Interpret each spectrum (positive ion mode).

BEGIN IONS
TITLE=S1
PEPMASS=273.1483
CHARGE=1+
133.0648 37 C9H9O+
145.0647 33 C10H9O+
147.0804 32
159.0805 29 C11H11O+
171.0804 46 C12H11O+
171.1165 31
173.0963 30 C12H13O+
227.1430 100 C16H19O+
229.1225 49 C15H17O2+
273.1482 42 precursor
END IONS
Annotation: The ion is C17H21O3+. Retention 3.5 min.

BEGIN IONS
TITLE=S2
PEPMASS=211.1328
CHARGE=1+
71.0498 22 C4H7O+
81.0703 13 C6H9+
93.0704 16 C7H9+
95.0494 29 C6H7O+
95.0860 15 C7H11+
99.0444 100 C5H7O2+
107.0858 21 C8H11+
109.0651 21 C7H9O+
135.0802 14 C9H11O+
169.1215 15 C10H17O2+
END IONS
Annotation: The ion is C12H19O3+. Retention 3.5 min.

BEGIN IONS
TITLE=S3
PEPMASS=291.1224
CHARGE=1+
137.0233 8 C7H5O3+
155.0338 5 C7H7O4+
189.0544 34 C11H9O3+
190.0578 5
203.1067 5 C13H15O2+
217.1223 8 C14H17O2+
227.1427 4
230.0937 3
245.1169 11 C15H17O3+
291.1223 100 precursor
END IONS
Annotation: C16H19O5+; most likely C16H18O5 as [M+H]+. No structure assigned. Retention 3.5 min.

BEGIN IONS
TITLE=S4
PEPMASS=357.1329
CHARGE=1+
74.0970 15
137.0596 100 C8H9O2+
138.0630 9
143.0490 5 C10H7O+
151.0388 44 C8H7O3+
152.0422 4
203.0702 7 C12H11O3+
231.1379 4
327.1223 7 C19H19O5+
357.1286 6
END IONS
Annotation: C20H21O6+; most likely C20H20O6 as [M+H]+. No structure assigned. Retention 3.7 min.
Chance of each structure: Pluviatilol, COc1cc(C2OCC3C(c4ccc5c(c4)OCO5)OCC23)ccc1O as [M+H]+, p=0.24; 6-hydroxypinoresinol, COc1cc(C2OCC3C2COC3(O)c2ccc(O)c(OC)c2)ccc1O as [M+H-H2O]+, p=0.09; something else, p=0.67

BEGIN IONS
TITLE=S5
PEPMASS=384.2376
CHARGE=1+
57.0706 9 C4H9+
74.0970 100
75.1003 5
107.0493 4 C7H7O+
107.0859 6 C8H11+
137.0600 6 C8H9O2+
151.0388 4 C8H7O3+
175.0754 3
175.1114 4
218.0130 5
END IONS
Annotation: The ion is C20H34NO6+. Retention 3.7 min.

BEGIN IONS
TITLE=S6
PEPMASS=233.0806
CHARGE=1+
129.0700 11 C10H9+
157.0648 8 C11H9O+
160.0518 11 C10H8O2+•
174.0675 17 C11H10O2+•
175.0753 100 C11H11O2+
176.0788 13
187.0753 33 C12H11O2+
189.0910 17 C12H13O2+
215.0701 8 C13H11O3+
233.0809 14 precursor
END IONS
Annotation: The ion is C13H13O4+. Retention 3.5 min.

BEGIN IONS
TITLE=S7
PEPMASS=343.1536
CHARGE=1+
74.0970 33
131.0491 11 C9H7O+
137.0596 37 C8H9O2+
149.0596 19 C9H9O2+
151.0387 12 C8H7O3+
153.0545 100 C8H9O3+
154.0580 10
163.0751 28 C10H11O2+
203.1065 11 C13H15O2+
343.1517 11 precursor
END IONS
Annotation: The ion is C20H23O5+. Retention 3.8 min.

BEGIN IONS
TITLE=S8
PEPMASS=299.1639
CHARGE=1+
74.0970 51
109.1015 59 C8H13+
131.0857 52
145.1011 100
155.0853 38 C12H11+
199.1120 38 C14H15O+
213.1273 44 C15H17O+
253.1944 48
255.1733 50
299.1630 42 precursor
END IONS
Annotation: The ion is C19H23O3+. Retention 3.8 min.

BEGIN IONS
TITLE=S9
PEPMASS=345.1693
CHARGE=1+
59.0498 18 C3H7O+
74.0970 46
133.0650 16 C9H9O+
137.0597 100 C8H9O2+
151.0390 33 C8H7O3+
163.0752 32 C10H11O2+
203.1065 34 C13H15O2+
225.1275 19 C16H17O+
283.1686 34 C19H23O2+
329.1745 21
END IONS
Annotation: C20H25O5+; most likely C20H24O5 as [M+H]+. No structure assigned. Retention 3.7 min.

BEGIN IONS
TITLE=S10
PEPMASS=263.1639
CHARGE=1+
81.0704 72 C6H9+
107.0858 77 C8H11+
135.0805 68 C9H11O+
157.1012 69
159.1167 72
201.1273 67 C14H17O+
217.1224 100 C14H17O2+
217.1583 74 C15H21O+
227.1429 91 C16H19O+
245.1528 83
END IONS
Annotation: The ion is C16H23O3+. Retention 3.7 min.

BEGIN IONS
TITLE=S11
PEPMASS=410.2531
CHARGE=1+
57.0706 9 C4H9+
60.0451 5 C2H6NO+
74.0970 100 C4H12N+
95.0859 4 C7H11+
107.0493 5 C7H7O+
121.1016 5
147.0805 13
269.1893 7 C19H25O+
287.1981 5
410.2537 60 precursor
END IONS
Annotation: The ion is C22H36NO6+. Retention 3.8 min.

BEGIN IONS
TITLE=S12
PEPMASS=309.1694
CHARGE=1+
74.0970 34
107.0858 26 C8H11+
109.1015 34 C8H13+
199.1481 39 C15H19+
217.1585 29 C15H21O+
227.1429 87 C16H19O+
235.1691 93 C15H23O2+
245.1534 100 C16H21O2+
263.1640 72 C16H23O3+
291.1590 29 C17H23O4+
END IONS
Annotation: C17H25O5+; most likely C17H24O5 as [M+H]+. No structure assigned. Retention 3.8 min.
Chance of each structure for C17H24O5 [M+H]+: CC1(C(=O)O)CCCC2(C)C1CC(O)C1=CC(=O)CCC12O, p=0.19; something else, p=0.81

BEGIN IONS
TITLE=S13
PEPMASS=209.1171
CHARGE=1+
95.0495 34 C6H7O+
99.0444 100 C5H7O2+
107.0858 70 C8H11+
109.0650 34 C7H9O+
121.1012 35
123.0805 46 C8H11O+
127.1230 40
151.0753 44 C9H11O2+
167.1067 53 C10H15O2+
209.1156 76 precursor
END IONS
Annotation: The ion is C12H17O3+. Retention 3.5 min.

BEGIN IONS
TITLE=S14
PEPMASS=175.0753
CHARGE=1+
91.0546 11 C7H7+
104.0710 14
105.0700 12 C8H9+
115.0544 12 C9H7+
117.0697 11 C9H9+
119.0856 17 C9H11+
131.0855 11
148.0966 25
160.0517 41 C10H8O2+•
175.0752 100 precursor
END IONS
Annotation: The ion is C11H11O2+. Retention 3.5 min.

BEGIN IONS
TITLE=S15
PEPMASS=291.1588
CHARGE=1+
159.1169 30
175.1118 39 C12H15O+
185.1326 24 C14H17+
199.1479 32 C15H19+
209.1325 38 C16H17+
227.1429 100 C16H19O+
228.1468 26
245.1535 56 C16H21O2+
273.1479 40 C17H21O3+
291.1578 73 precursor
END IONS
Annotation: The ion is C17H23O4+. Retention 3.8 min.

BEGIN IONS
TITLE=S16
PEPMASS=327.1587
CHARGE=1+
103.0545 8 C8H7+
131.0492 19 C9H7O+
133.0648 38 C9H9O+
135.0805 10 C9H11O+
137.0596 100 C8H9O2+
138.0630 9
145.0647 9 C10H9O+
151.0753 14 C9H11O2+
163.0752 62 C10H11O2+
164.0787 7
END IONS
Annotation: The ion is C20H23O4+. Retention 3.7 min.
Chance of each structure: Secoisolariciresinol, COc1cc(CC(CO)C(CO)Cc2ccc(O)c(OC)c2)ccc1O as [M+H-2H2O]+, p=0.30; COc1ccc2c(c1)CC(C1COc3ccc(OC)cc3C1)CO2 as [M+H]+, p=0.03; something else, p=0.67

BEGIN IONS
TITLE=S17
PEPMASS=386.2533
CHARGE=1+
57.0705 10 C4H9+
74.0970 100
75.1003 5
107.0861 5 C8H11+
137.0597 6 C8H9O2+
145.1008 3
147.0438 3
151.0382 5 C8H7O3+
251.1788 5 C19H23+
283.1682 5
END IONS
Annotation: The ion is C20H36NO6+. Retention 3.6 min.

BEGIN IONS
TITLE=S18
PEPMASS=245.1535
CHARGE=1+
119.0857 47 C9H11+
143.0854 50 C11H11+
145.1012 48
157.1011 57
159.1168 54
187.1116 47 C13H15O+
199.1478 61 C15H19+
201.1274 57 C14H17O+
227.1426 44 C16H19O+
245.1529 100 precursor
END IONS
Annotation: The ion is C16H21O2+. Co-elutes with S12, which gives this ion as a fragment: possibly formed in the source. Retention 3.7 min.

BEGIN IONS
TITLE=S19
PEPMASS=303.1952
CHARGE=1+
81.0703 58 C6H9+
93.0702 59 C7H9+
95.0859 58 C7H11+
107.0857 75 C8H11+
121.1013 62
135.0803 57 C9H11O+
157.1010 60
159.0805 59 C11H11O+
241.1582 79 C17H21O+
303.1947 100 precursor
END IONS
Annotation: The ion is C19H27O3+. Retention 3.7 min.

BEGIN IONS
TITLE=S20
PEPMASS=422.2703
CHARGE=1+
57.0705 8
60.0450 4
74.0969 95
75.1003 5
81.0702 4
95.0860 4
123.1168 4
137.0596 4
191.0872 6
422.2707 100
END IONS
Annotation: No confident match or formula. Retention 3.5 min.

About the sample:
Source given for the study: environmental samples
MS platform: Q Exactive HF
Study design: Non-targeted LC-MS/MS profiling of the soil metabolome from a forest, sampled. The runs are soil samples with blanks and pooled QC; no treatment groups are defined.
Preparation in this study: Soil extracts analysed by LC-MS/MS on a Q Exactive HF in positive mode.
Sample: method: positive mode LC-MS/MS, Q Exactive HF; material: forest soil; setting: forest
Dataset: Tuebingen Forest Soil Meta-Metabolome
Tags: Soil, Meta-Metabolome
